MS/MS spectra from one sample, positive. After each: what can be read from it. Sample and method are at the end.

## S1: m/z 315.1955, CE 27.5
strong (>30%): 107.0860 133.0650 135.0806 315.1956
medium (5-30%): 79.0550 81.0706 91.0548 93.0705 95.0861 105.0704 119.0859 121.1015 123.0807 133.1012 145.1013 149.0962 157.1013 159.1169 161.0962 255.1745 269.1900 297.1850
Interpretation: Ion formula C20H27O3+; adduct and structure open.
Assigned peaks: 315.1956 = C20H27O3+ (precursor); 297.1850 = C20H25O2+ (loss of H2O); 269.1900 = C19H25O+ (loss of CH2O2); 255.1745 = C18H23O+ (loss of C2H4O2); 161.0962 = C11H13O+ (loss of C9H14O2); 159.1169 = C12H15+ (loss of C8H12O3); 157.1013 = C12H13+ (loss of C8H14O3); 149.0962 = C10H13O+ (loss of C10H14O2); 145.1013 = C11H13+ (loss of C9H14O3); 135.0806 = C9H11O+ (loss of C11H16O2); 133.1012 = C10H13+ (loss of C10H14O3); 133.0650 = C9H9O+ (loss of C11H18O2); 123.0807 = C8H11O+ (loss of C12H16O2); 121.1015 = C9H13+ (loss of C11H14O3); 119.0859 = C9H11+ (loss of C11H16O3); 107.0860 = C8H11+; 105.0704 = C8H9+; 95.0861 = C7H11+; 93.0705 = C7H9+; 91.0548 = C7H7+; 81.0706 = C6H9+; 79.0550 = C6H7+

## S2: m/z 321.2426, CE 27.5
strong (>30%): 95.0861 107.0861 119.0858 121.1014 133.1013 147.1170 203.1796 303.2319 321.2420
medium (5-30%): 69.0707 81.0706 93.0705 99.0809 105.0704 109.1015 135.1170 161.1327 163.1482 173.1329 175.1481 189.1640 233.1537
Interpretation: Likely formula C20H32O3 ([M+H]+, ion C20H33O3+).
Assigned peaks: 321.2420 = C20H33O3+ (precursor); 303.2319 = C20H31O2+ (loss of H2O); 233.1537 = C15H21O2+ (loss of C5H12O); 203.1796 = C15H23+ (loss of C5H10O3); 189.1640 = C14H21+ (loss of C6H12O3); 175.1481 = C13H19+ (loss of C7H14O3); 173.1329 = C13H17+ (loss of C7H16O3); 163.1482 = C12H19+ (loss of C8H14O3); 161.1327 = C12H17+ (loss of C8H16O3); 147.1170 = C11H15+ (loss of C9H18O3); 135.1170 = C10H15+ (loss of C10H18O3); 133.1013 = C10H13+ (loss of C10H20O3); 121.1014 = C9H13+; 119.0858 = C9H11+; 109.1015 = C8H13+; 107.0861 = C8H11+; 105.0704 = C8H9+; 99.0809 = C6H11O+; 95.0861 = C7H11+; 93.0705 = C7H9+; 81.0706 = C6H9+; 69.0707 = C5H9+

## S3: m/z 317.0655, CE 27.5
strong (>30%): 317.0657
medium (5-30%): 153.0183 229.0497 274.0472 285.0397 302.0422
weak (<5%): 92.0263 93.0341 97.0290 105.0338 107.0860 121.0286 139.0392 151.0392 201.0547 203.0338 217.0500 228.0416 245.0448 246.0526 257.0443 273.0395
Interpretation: Ion formula C16H13O7+; adduct and structure open.
Assigned peaks: 317.0657 = C16H13O7+ (precursor); 302.0422 = C15H10O7+•; 285.0397 = C15H9O6+ (loss of CH4O); 274.0472 = C14H10O6+•; 273.0395 = C14H9O6+ (loss of C2H4O); 257.0443 = C14H9O5+ (loss of C2H4O2); 246.0526 = C13H10O5+•; 245.0448 = C13H9O5+ (loss of C3H4O2); 229.0497 = C13H9O4+ (loss of C3H4O3); 228.0416 = C13H8O4+•; 217.0500 = C12H9O4+ (loss of C4H4O3); 203.0338 = C11H7O4+ (loss of C5H6O3); 201.0547 = C12H9O3+ (loss of C4H4O4); 153.0183 = C7H5O4+ (loss of C9H8O3); 151.0392 = C8H7O3+ (loss of C8H6O4); 139.0392 = C7H7O3+ (loss of C9H6O4); 121.0286 = C7H5O2+ (loss of C9H8O5); 105.0338 = C7H5O+; 97.0290 = C5H5O2+; 93.0341 = C6H5O+; 92.0263 = C6H4O+•

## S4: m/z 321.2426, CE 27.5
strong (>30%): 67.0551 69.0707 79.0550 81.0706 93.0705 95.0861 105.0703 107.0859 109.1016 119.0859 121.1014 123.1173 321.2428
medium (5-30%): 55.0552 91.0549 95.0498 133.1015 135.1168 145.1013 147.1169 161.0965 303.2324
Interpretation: Ion formula C20H33O3+; adduct and structure open.
Assigned peaks: 321.2428 = C20H33O3+ (precursor); 303.2324 = C20H31O2+ (loss of H2O); 161.0965 = C11H13O+ (loss of C9H20O2); 147.1169 = C11H15+ (loss of C9H18O3); 145.1013 = C11H13+ (loss of C9H20O3); 135.1168 = C10H15+ (loss of C10H18O3); 133.1015 = C10H13+ (loss of C10H20O3); 123.1173 = C9H15+ (loss of C11H18O3); 121.1014 = C9H13+; 119.0859 = C9H11+; 109.1016 = C8H13+; 107.0859 = C8H11+; 105.0703 = C8H9+; 95.0861 = C7H11+; 95.0498 = C6H7O+; 93.0705 = C7H9+; 91.0549 = C7H7+; 81.0706 = C6H9+; 79.0550 = C6H7+; 69.0707 = C5H9+; 67.0551 = C5H7+; 55.0552 = C4H7+

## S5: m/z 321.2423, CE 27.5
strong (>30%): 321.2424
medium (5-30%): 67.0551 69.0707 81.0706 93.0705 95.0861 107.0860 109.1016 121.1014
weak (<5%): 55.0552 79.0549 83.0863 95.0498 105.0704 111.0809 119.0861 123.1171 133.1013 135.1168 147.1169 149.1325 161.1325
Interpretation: Ion formula C20H33O3+; adduct and structure open.
Assigned peaks: 321.2424 = C20H33O3+ (precursor); 161.1325 = C12H17+ (loss of C8H16O3); 149.1325 = C11H17+ (loss of C9H16O3); 147.1169 = C11H15+ (loss of C9H18O3); 135.1168 = C10H15+ (loss of C10H18O3); 133.1013 = C10H13+ (loss of C10H20O3); 123.1171 = C9H15+ (loss of C11H18O3); 121.1014 = C9H13+; 119.0861 = C9H11+; 111.0809 = C7H11O+; 109.1016 = C8H13+; 107.0860 = C8H11+; 105.0704 = C8H9+; 95.0861 = C7H11+; 95.0498 = C6H7O+; 93.0705 = C7H9+; 83.0863 = C6H11+; 81.0706 = C6H9+; 79.0549 = C6H7+; 69.0707 = C5H9+; 67.0551 = C5H7+; 55.0552 = C4H7+

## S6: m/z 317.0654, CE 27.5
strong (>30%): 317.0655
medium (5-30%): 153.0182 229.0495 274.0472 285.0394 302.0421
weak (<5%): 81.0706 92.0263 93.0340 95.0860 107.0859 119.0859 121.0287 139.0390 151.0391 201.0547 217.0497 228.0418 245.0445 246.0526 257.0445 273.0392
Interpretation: Ion formula C16H13O7+; adduct and structure open. Likely class: Flavonoids.
Assigned peaks: 317.0655 = C16H13O7+ (precursor); 302.0421 = C15H10O7+•; 285.0394 = C15H9O6+ (loss of CH4O); 274.0472 = C14H10O6+•; 273.0392 = C14H9O6+ (loss of C2H4O); 257.0445 = C14H9O5+ (loss of C2H4O2); 246.0526 = C13H10O5+•; 245.0445 = C13H9O5+ (loss of C3H4O2); 229.0495 = C13H9O4+ (loss of C3H4O3); 228.0418 = C13H8O4+•; 217.0497 = C12H9O4+ (loss of C4H4O3); 201.0547 = C12H9O3+ (loss of C4H4O4); 153.0182 = C7H5O4+ (loss of C9H8O3); 151.0391 = C8H7O3+ (loss of C8H6O4); 139.0390 = C7H7O3+ (loss of C9H6O4); 121.0287 = C7H5O2+ (loss of C9H8O5); 93.0340 = C6H5O+

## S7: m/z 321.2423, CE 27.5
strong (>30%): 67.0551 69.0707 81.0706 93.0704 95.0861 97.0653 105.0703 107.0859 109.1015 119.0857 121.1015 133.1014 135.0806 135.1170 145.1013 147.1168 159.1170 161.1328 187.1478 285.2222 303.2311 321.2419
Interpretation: Ion formula C20H33O3+; adduct and structure open.
Assigned peaks: 321.2419 = C20H33O3+ (precursor); 285.2222 = C20H29O+ (loss of 2 H2O); 187.1478 = C14H19+ (loss of C6H14O3); 161.1328 = C12H17+ (loss of C8H16O3); 159.1170 = C12H15+ (loss of C8H18O3); 147.1168 = C11H15+ (loss of C9H18O3); 145.1013 = C11H13+ (loss of C9H20O3); 135.1170 = C10H15+ (loss of C10H18O3); 135.0806 = C9H11O+ (loss of C11H22O2); 133.1014 = C10H13+ (loss of C10H20O3); 121.1015 = C9H13+; 119.0857 = C9H11+; 109.1015 = C8H13+; 107.0859 = C8H11+; 105.0703 = C8H9+; 97.0653 = C6H9O+; 95.0861 = C7H11+; 93.0704 = C7H9+; 81.0706 = C6H9+; 69.0707 = C5H9+; 67.0551 = C5H7+

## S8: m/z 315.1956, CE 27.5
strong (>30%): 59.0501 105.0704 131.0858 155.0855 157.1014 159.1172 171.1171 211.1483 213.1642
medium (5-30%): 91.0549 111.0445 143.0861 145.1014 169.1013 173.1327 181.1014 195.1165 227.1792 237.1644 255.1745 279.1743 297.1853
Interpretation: Ion formula C20H27O3+; adduct and structure open.
Assigned peaks: 297.1853 = C20H25O2+ (loss of H2O); 279.1743 = C20H23O+ (loss of 2 H2O); 255.1745 = C18H23O+ (loss of C2H4O2); 237.1644 = C18H21+ (loss of C2H6O3); 227.1792 = C17H23+ (loss of C3H4O3); 213.1642 = C16H21+ (loss of C4H6O3); 211.1483 = C16H19+ (loss of C4H8O3); 195.1165 = C15H15+ (loss of C5H12O3); 181.1014 = C14H13+ (loss of C6H14O3); 173.1327 = C13H17+ (loss of C7H10O3); 171.1171 = C13H15+ (loss of C7H12O3); 169.1013 = C13H13+ (loss of C7H14O3); 159.1172 = C12H15+ (loss of C8H12O3); 157.1014 = C12H13+ (loss of C8H14O3); 155.0855 = C12H11+ (loss of C8H16O3); 145.1014 = C11H13+ (loss of C9H14O3); 143.0861 = C11H11+ (loss of C9H16O3); 131.0858 = C10H11+ (loss of C10H16O3); 111.0445 = C6H7O2+; 105.0704 = C8H9+; 91.0549 = C7H7+; 59.0501 = C3H7O+

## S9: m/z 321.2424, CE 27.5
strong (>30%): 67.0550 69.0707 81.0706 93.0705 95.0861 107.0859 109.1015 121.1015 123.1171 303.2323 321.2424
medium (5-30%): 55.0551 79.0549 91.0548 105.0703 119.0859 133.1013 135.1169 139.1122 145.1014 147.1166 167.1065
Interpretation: Ion formula C20H33O3+; adduct and structure open.
Assigned peaks: 321.2424 = C20H33O3+ (precursor); 303.2323 = C20H31O2+ (loss of H2O); 167.1065 = C10H15O2+ (loss of C10H18O); 147.1166 = C11H15+ (loss of C9H18O3); 145.1014 = C11H13+ (loss of C9H20O3); 139.1122 = C9H15O+ (loss of C11H18O2); 135.1169 = C10H15+ (loss of C10H18O3); 133.1013 = C10H13+ (loss of C10H20O3); 123.1171 = C9H15+ (loss of C11H18O3); 121.1015 = C9H13+; 119.0859 = C9H11+; 109.1015 = C8H13+; 107.0859 = C8H11+; 105.0703 = C8H9+; 95.0861 = C7H11+; 93.0705 = C7H9+; 91.0548 = C7H7+; 81.0706 = C6H9+; 79.0549 = C6H7+; 69.0707 = C5H9+; 67.0550 = C5H7+; 55.0551 = C4H7+

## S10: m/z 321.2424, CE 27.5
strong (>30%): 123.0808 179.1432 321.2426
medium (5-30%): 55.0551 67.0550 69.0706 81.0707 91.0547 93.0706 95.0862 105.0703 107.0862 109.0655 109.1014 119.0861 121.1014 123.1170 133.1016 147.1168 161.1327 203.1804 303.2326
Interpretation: Ion formula C20H33O3+; adduct and structure open.
Assigned peaks: 321.2426 = C20H33O3+ (precursor); 303.2326 = C20H31O2+ (loss of H2O); 203.1804 = C15H23+ (loss of C5H10O3); 179.1432 = C12H19O+ (loss of C8H14O2); 161.1327 = C12H17+ (loss of C8H16O3); 147.1168 = C11H15+ (loss of C9H18O3); 133.1016 = C10H13+ (loss of C10H20O3); 123.1170 = C9H15+ (loss of C11H18O3); 123.0808 = C8H11O+ (loss of C12H22O2); 121.1014 = C9H13+; 119.0861 = C9H11+; 109.1014 = C8H13+; 109.0655 = C7H9O+; 107.0862 = C8H11+; 105.0703 = C8H9+; 95.0862 = C7H11+; 93.0706 = C7H9+; 91.0547 = C7H7+; 81.0707 = C6H9+; 69.0706 = C5H9+; 67.0550 = C5H7+; 55.0551 = C4H7+

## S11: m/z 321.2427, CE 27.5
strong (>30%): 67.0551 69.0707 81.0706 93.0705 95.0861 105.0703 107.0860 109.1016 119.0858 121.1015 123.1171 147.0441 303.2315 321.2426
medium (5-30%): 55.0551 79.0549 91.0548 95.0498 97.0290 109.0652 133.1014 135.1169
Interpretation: Ion formula C20H33O3+; adduct and structure open.
Assigned peaks: 321.2426 = C20H33O3+ (precursor); 303.2315 = C20H31O2+ (loss of H2O); 147.0441 = C9H7O2+ (loss of C11H26O); 135.1169 = C10H15+ (loss of C10H18O3); 133.1014 = C10H13+ (loss of C10H20O3); 123.1171 = C9H15+ (loss of C11H18O3); 121.1015 = C9H13+; 119.0858 = C9H11+; 109.1016 = C8H13+; 109.0652 = C7H9O+; 107.0860 = C8H11+; 105.0703 = C8H9+; 97.0290 = C5H5O2+; 95.0861 = C7H11+; 95.0498 = C6H7O+; 93.0705 = C7H9+; 91.0548 = C7H7+; 81.0706 = C6H9+; 79.0549 = C6H7+; 69.0707 = C5H9+; 67.0551 = C5H7+; 55.0551 = C4H7+

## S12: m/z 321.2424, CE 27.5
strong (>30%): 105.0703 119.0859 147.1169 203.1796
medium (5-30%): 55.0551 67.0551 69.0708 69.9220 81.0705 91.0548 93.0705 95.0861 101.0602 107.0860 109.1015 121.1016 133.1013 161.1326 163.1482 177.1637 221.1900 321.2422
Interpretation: Ion formula C20H33O3+; adduct and structure open.
Assigned peaks: 321.2422 = C20H33O3+ (precursor); 221.1900 = C15H25O+ (loss of C5H8O2); 203.1796 = C15H23+ (loss of C5H10O3); 177.1637 = C13H21+ (loss of C7H12O3); 163.1482 = C12H19+ (loss of C8H14O3); 161.1326 = C12H17+ (loss of C8H16O3); 147.1169 = C11H15+ (loss of C9H18O3); 133.1013 = C10H13+ (loss of C10H20O3); 121.1016 = C9H13+; 119.0859 = C9H11+; 109.1015 = C8H13+; 107.0860 = C8H11+; 105.0703 = C8H9+; 101.0602 = C5H9O2+; 95.0861 = C7H11+; 93.0705 = C7H9+; 91.0548 = C7H7+; 81.0705 = C6H9+; 69.0708 = C5H9+; 67.0551 = C5H7+; 55.0551 = C4H7+

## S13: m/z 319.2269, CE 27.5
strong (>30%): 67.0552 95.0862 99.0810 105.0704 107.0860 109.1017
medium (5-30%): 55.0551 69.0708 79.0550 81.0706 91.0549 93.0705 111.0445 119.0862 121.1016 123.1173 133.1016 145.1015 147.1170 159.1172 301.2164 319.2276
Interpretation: Likely formula C20H30O3 ([M+H]+, ion C20H31O3+).
Assigned peaks: 319.2276 = C20H31O3+ (precursor); 301.2164 = C20H29O2+ (loss of H2O); 159.1172 = C12H15+ (loss of C8H16O3); 147.1170 = C11H15+ (loss of C9H16O3); 145.1015 = C11H13+ (loss of C9H18O3); 133.1016 = C10H13+ (loss of C10H18O3); 123.1173 = C9H15+ (loss of C11H16O3); 121.1016 = C9H13+ (loss of C11H18O3); 119.0862 = C9H11+; 111.0445 = C6H7O2+; 109.1017 = C8H13+; 107.0860 = C8H11+; 105.0704 = C8H9+; 99.0810 = C6H11O+; 95.0862 = C7H11+; 93.0705 = C7H9+; 91.0549 = C7H7+; 81.0706 = C6H9+; 79.0550 = C6H7+; 69.0708 = C5H9+; 67.0552 = C5H7+; 55.0551 = C4H7+

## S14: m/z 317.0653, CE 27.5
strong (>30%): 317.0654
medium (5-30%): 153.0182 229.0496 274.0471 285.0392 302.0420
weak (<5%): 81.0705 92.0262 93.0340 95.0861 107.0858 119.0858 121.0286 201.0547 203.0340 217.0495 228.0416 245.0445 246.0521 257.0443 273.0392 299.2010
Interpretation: Ion formula C16H13O7+; adduct and structure open. Likely class: Flavonoids.
Assigned peaks: 317.0654 = C16H13O7+ (precursor); 302.0420 = C15H10O7+•; 285.0392 = C15H9O6+ (loss of CH4O); 274.0471 = C14H10O6+•; 273.0392 = C14H9O6+ (loss of C2H4O); 257.0443 = C14H9O5+ (loss of C2H4O2); 246.0521 = C13H10O5+•; 245.0445 = C13H9O5+ (loss of C3H4O2); 229.0496 = C13H9O4+ (loss of C3H4O3); 228.0416 = C13H8O4+•; 217.0495 = C12H9O4+ (loss of C4H4O3); 203.0340 = C11H7O4+ (loss of C5H6O3); 201.0547 = C12H9O3+ (loss of C4H4O4); 153.0182 = C7H5O4+ (loss of C9H8O3); 121.0286 = C7H5O2+ (loss of C9H8O5); 93.0340 = C6H5O+; 92.0262 = C6H4O+•

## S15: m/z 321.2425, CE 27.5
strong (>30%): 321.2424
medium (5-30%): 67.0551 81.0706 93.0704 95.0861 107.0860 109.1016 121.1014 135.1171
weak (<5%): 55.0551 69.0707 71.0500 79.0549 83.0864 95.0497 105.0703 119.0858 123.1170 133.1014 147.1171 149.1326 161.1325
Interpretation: Ion formula C20H33O3+; adduct and structure open.
Assigned peaks: 321.2424 = C20H33O3+ (precursor); 161.1325 = C12H17+ (loss of C8H16O3); 149.1326 = C11H17+ (loss of C9H16O3); 147.1171 = C11H15+ (loss of C9H18O3); 135.1171 = C10H15+ (loss of C10H18O3); 133.1014 = C10H13+ (loss of C10H20O3); 123.1170 = C9H15+ (loss of C11H18O3); 121.1014 = C9H13+; 119.0858 = C9H11+; 109.1016 = C8H13+; 107.0860 = C8H11+; 105.0703 = C8H9+; 95.0861 = C7H11+; 95.0497 = C6H7O+; 93.0704 = C7H9+; 83.0864 = C6H11+; 81.0706 = C6H9+; 79.0549 = C6H7+; 71.0500 = C4H7O+; 69.0707 = C5H9+; 67.0551 = C5H7+; 55.0551 = C4H7+

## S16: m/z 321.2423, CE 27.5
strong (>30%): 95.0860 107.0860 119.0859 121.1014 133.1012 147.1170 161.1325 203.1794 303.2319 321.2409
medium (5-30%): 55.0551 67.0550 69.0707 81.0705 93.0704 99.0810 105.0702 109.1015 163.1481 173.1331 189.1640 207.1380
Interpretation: Likely formula C20H32O3 ([M+H]+, ion C20H33O3+).
Assigned peaks: 321.2409 = C20H33O3+ (precursor); 303.2319 = C20H31O2+ (loss of H2O); 207.1380 = C13H19O2+ (loss of C7H14O); 203.1794 = C15H23+ (loss of C5H10O3); 189.1640 = C14H21+ (loss of C6H12O3); 173.1331 = C13H17+ (loss of C7H16O3); 163.1481 = C12H19+ (loss of C8H14O3); 161.1325 = C12H17+ (loss of C8H16O3); 147.1170 = C11H15+ (loss of C9H18O3); 133.1012 = C10H13+ (loss of C10H20O3); 121.1014 = C9H13+; 119.0859 = C9H11+; 109.1015 = C8H13+; 107.0860 = C8H11+; 105.0702 = C8H9+; 99.0810 = C6H11O+; 95.0860 = C7H11+; 93.0704 = C7H9+; 81.0705 = C6H9+; 69.0707 = C5H9+; 67.0550 = C5H7+; 55.0551 = C4H7+

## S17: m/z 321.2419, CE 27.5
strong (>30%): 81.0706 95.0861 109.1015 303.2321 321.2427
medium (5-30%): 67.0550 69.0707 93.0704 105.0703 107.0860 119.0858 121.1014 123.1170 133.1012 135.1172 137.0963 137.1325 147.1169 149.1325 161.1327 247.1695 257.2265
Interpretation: Ion formula C20H33O3+; adduct and structure open.
Assigned peaks: 321.2427 = C20H33O3+ (precursor); 303.2321 = C20H31O2+ (loss of H2O); 257.2265 = C19H29+ (loss of CH2O2 + H2O); 247.1695 = C16H23O2+ (loss of C4H10O); 161.1327 = C12H17+ (loss of C8H16O3); 149.1325 = C11H17+ (loss of C9H16O3); 147.1169 = C11H15+ (loss of C9H18O3); 137.1325 = C10H17+ (loss of C10H16O3); 137.0963 = C9H13O+ (loss of C11H20O2); 135.1172 = C10H15+ (loss of C10H18O3); 133.1012 = C10H13+ (loss of C10H20O3); 123.1170 = C9H15+ (loss of C11H18O3); 121.1014 = C9H13+; 119.0858 = C9H11+; 109.1015 = C8H13+; 107.0860 = C8H11+; 105.0703 = C8H9+; 95.0861 = C7H11+; 93.0704 = C7H9+; 81.0706 = C6H9+; 69.0707 = C5H9+; 67.0550 = C5H7+

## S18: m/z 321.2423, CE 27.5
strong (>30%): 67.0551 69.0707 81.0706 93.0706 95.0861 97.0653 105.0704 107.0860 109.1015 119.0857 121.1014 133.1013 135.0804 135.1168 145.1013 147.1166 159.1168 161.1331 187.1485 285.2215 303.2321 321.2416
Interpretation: Ion formula C20H33O3+; adduct and structure open.
Assigned peaks: 321.2416 = C20H33O3+ (precursor); 303.2321 = C20H31O2+ (loss of H2O); 285.2215 = C20H29O+ (loss of 2 H2O); 187.1485 = C14H19+ (loss of C6H14O3); 161.1331 = C12H17+ (loss of C8H16O3); 159.1168 = C12H15+ (loss of C8H18O3); 147.1166 = C11H15+ (loss of C9H18O3); 145.1013 = C11H13+ (loss of C9H20O3); 135.1168 = C10H15+ (loss of C10H18O3); 135.0804 = C9H11O+ (loss of C11H22O2); 133.1013 = C10H13+ (loss of C10H20O3); 121.1014 = C9H13+; 119.0857 = C9H11+; 109.1015 = C8H13+; 107.0860 = C8H11+; 105.0704 = C8H9+; 97.0653 = C6H9O+; 95.0861 = C7H11+; 93.0706 = C7H9+; 81.0706 = C6H9+; 69.0707 = C5H9+; 67.0551 = C5H7+

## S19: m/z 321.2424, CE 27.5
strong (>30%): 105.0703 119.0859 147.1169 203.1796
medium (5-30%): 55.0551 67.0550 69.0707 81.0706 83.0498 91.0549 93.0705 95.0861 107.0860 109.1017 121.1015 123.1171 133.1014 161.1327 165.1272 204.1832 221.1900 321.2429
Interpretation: Ion formula C20H33O3+; adduct and structure open.
Assigned peaks: 321.2429 = C20H33O3+ (precursor); 221.1900 = C15H25O+ (loss of C5H8O2); 203.1796 = C15H23+ (loss of C5H10O3); 165.1272 = C11H17O+ (loss of C9H16O2); 161.1327 = C12H17+ (loss of C8H16O3); 147.1169 = C11H15+ (loss of C9H18O3); 133.1014 = C10H13+ (loss of C10H20O3); 123.1171 = C9H15+ (loss of C11H18O3); 121.1015 = C9H13+; 119.0859 = C9H11+; 109.1017 = C8H13+; 107.0860 = C8H11+; 105.0703 = C8H9+; 95.0861 = C7H11+; 93.0705 = C7H9+; 91.0549 = C7H7+; 83.0498 = C5H7O+; 81.0706 = C6H9+; 69.0707 = C5H9+; 67.0550 = C5H7+; 55.0551 = C4H7+

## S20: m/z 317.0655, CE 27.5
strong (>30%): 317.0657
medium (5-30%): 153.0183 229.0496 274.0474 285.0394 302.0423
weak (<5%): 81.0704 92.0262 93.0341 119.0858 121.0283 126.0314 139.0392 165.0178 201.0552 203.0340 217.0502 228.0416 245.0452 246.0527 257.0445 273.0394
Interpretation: Ion formula C16H13O7+; adduct and structure open. Likely class: Flavonoids.
Assigned peaks: 317.0657 = C16H13O7+ (precursor); 302.0423 = C15H10O7+•; 285.0394 = C15H9O6+ (loss of CH4O); 274.0474 = C14H10O6+•; 273.0394 = C14H9O6+ (loss of C2H4O); 257.0445 = C14H9O5+ (loss of C2H4O2); 246.0527 = C13H10O5+•; 245.0452 = C13H9O5+ (loss of C3H4O2); 229.0496 = C13H9O4+ (loss of C3H4O3); 228.0416 = C13H8O4+•; 217.0502 = C12H9O4+ (loss of C4H4O3); 203.0340 = C11H7O4+ (loss of C5H6O3); 201.0552 = C12H9O3+ (loss of C4H4O4); 165.0178 = C8H5O4+ (loss of C8H8O3); 153.0183 = C7H5O4+ (loss of C9H8O3); 139.0392 = C7H7O3+ (loss of C9H6O4); 121.0283 = C7H5O2+ (loss of C9H8O5); 93.0341 = C6H5O+; 92.0262 = C6H4O+•

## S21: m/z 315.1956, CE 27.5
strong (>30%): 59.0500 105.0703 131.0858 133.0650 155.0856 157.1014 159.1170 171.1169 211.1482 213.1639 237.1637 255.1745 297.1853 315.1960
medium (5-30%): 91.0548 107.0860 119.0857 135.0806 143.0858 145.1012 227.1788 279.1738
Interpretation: Ion formula C20H27O3+; adduct and structure open.
Assigned peaks: 315.1960 = C20H27O3+ (precursor); 297.1853 = C20H25O2+ (loss of H2O); 255.1745 = C18H23O+ (loss of C2H4O2); 237.1637 = C18H21+ (loss of C2H6O3); 213.1639 = C16H21+ (loss of C4H6O3); 211.1482 = C16H19+ (loss of C4H8O3); 171.1169 = C13H15+ (loss of C7H12O3); 159.1170 = C12H15+ (loss of C8H12O3); 157.1014 = C12H13+ (loss of C8H14O3); 155.0856 = C12H11+ (loss of C8H16O3); 145.1012 = C11H13+ (loss of C9H14O3); 143.0858 = C11H11+ (loss of C9H16O3); 135.0806 = C9H11O+ (loss of C11H16O2); 133.0650 = C9H9O+ (loss of C11H18O2); 131.0858 = C10H11+ (loss of C10H16O3); 119.0857 = C9H11+ (loss of C11H16O3); 107.0860 = C8H11+; 105.0703 = C8H9+; 91.0548 = C7H7+; 59.0500 = C3H7O+

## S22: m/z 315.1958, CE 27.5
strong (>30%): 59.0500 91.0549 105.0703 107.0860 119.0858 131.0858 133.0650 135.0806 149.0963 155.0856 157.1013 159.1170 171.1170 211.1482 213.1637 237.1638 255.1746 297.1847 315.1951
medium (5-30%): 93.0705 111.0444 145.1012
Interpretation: Ion formula C20H27O3+; adduct and structure open.
Assigned peaks: 315.1951 = C20H27O3+ (precursor); 297.1847 = C20H25O2+ (loss of H2O); 255.1746 = C18H23O+ (loss of C2H4O2); 237.1638 = C18H21+ (loss of C2H6O3); 213.1637 = C16H21+ (loss of C4H6O3); 211.1482 = C16H19+ (loss of C4H8O3); 171.1170 = C13H15+ (loss of C7H12O3); 159.1170 = C12H15+ (loss of C8H12O3); 157.1013 = C12H13+ (loss of C8H14O3); 155.0856 = C12H11+ (loss of C8H16O3); 149.0963 = C10H13O+ (loss of C10H14O2); 145.1012 = C11H13+ (loss of C9H14O3); 135.0806 = C9H11O+ (loss of C11H16O2); 133.0650 = C9H9O+ (loss of C11H18O2); 131.0858 = C10H11+ (loss of C10H16O3); 119.0858 = C9H11+ (loss of C11H16O3); 111.0444 = C6H7O2+; 107.0860 = C8H11+; 105.0703 = C8H9+; 93.0705 = C7H9+; 91.0549 = C7H7+; 59.0500 = C3H7O+

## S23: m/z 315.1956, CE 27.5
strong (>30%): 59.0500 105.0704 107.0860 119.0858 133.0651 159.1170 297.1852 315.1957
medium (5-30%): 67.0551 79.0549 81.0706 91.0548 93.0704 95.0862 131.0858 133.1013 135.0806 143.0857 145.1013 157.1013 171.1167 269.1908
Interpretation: Ion formula C20H27O3+; adduct and structure open.
Assigned peaks: 315.1957 = C20H27O3+ (precursor); 297.1852 = C20H25O2+ (loss of H2O); 269.1908 = C19H25O+ (loss of CH2O2); 171.1167 = C13H15+ (loss of C7H12O3); 159.1170 = C12H15+ (loss of C8H12O3); 157.1013 = C12H13+ (loss of C8H14O3); 145.1013 = C11H13+ (loss of C9H14O3); 143.0857 = C11H11+ (loss of C9H16O3); 135.0806 = C9H11O+ (loss of C11H16O2); 133.1013 = C10H13+ (loss of C10H14O3); 133.0651 = C9H9O+ (loss of C11H18O2); 131.0858 = C10H11+ (loss of C10H16O3); 119.0858 = C9H11+ (loss of C11H16O3); 107.0860 = C8H11+; 105.0704 = C8H9+; 95.0862 = C7H11+; 93.0704 = C7H9+; 91.0548 = C7H7+; 81.0706 = C6H9+; 79.0549 = C6H7+; 67.0551 = C5H7+; 59.0500 = C3H7O+

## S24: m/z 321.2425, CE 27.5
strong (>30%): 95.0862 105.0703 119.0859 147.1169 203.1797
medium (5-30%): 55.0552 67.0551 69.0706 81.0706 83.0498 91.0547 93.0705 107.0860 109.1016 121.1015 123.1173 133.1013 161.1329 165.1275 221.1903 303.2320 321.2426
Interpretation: Ion formula C20H33O3+; adduct and structure open.
Assigned peaks: 321.2426 = C20H33O3+ (precursor); 303.2320 = C20H31O2+ (loss of H2O); 221.1903 = C15H25O+ (loss of C5H8O2); 203.1797 = C15H23+ (loss of C5H10O3); 165.1275 = C11H17O+ (loss of C9H16O2); 161.1329 = C12H17+ (loss of C8H16O3); 147.1169 = C11H15+ (loss of C9H18O3); 133.1013 = C10H13+ (loss of C10H20O3); 123.1173 = C9H15+ (loss of C11H18O3); 121.1015 = C9H13+; 119.0859 = C9H11+; 109.1016 = C8H13+; 107.0860 = C8H11+; 105.0703 = C8H9+; 95.0862 = C7H11+; 93.0705 = C7H9+; 91.0547 = C7H7+; 83.0498 = C5H7O+; 81.0706 = C6H9+; 69.0706 = C5H9+; 67.0551 = C5H7+; 55.0552 = C4H7+

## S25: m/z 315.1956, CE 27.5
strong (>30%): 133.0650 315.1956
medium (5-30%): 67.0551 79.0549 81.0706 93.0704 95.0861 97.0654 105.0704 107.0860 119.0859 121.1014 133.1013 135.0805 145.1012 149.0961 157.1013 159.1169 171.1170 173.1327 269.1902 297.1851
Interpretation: Ion formula C20H27O3+; adduct and structure open.
Assigned peaks: 315.1956 = C20H27O3+ (precursor); 297.1851 = C20H25O2+ (loss of H2O); 269.1902 = C19H25O+ (loss of CH2O2); 173.1327 = C13H17+ (loss of C7H10O3); 171.1170 = C13H15+ (loss of C7H12O3); 159.1169 = C12H15+ (loss of C8H12O3); 157.1013 = C12H13+ (loss of C8H14O3); 149.0961 = C10H13O+ (loss of C10H14O2); 145.1012 = C11H13+ (loss of C9H14O3); 135.0805 = C9H11O+ (loss of C11H16O2); 133.1013 = C10H13+ (loss of C10H14O3); 133.0650 = C9H9O+ (loss of C11H18O2); 121.1014 = C9H13+ (loss of C11H14O3); 119.0859 = C9H11+ (loss of C11H16O3); 107.0860 = C8H11+; 105.0704 = C8H9+; 97.0654 = C6H9O+; 95.0861 = C7H11+; 93.0704 = C7H9+; 81.0706 = C6H9+; 79.0549 = C6H7+; 67.0551 = C5H7+

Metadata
Source given for the study: Solidago canadensis
Acquired on: Q Exactive
Dataset: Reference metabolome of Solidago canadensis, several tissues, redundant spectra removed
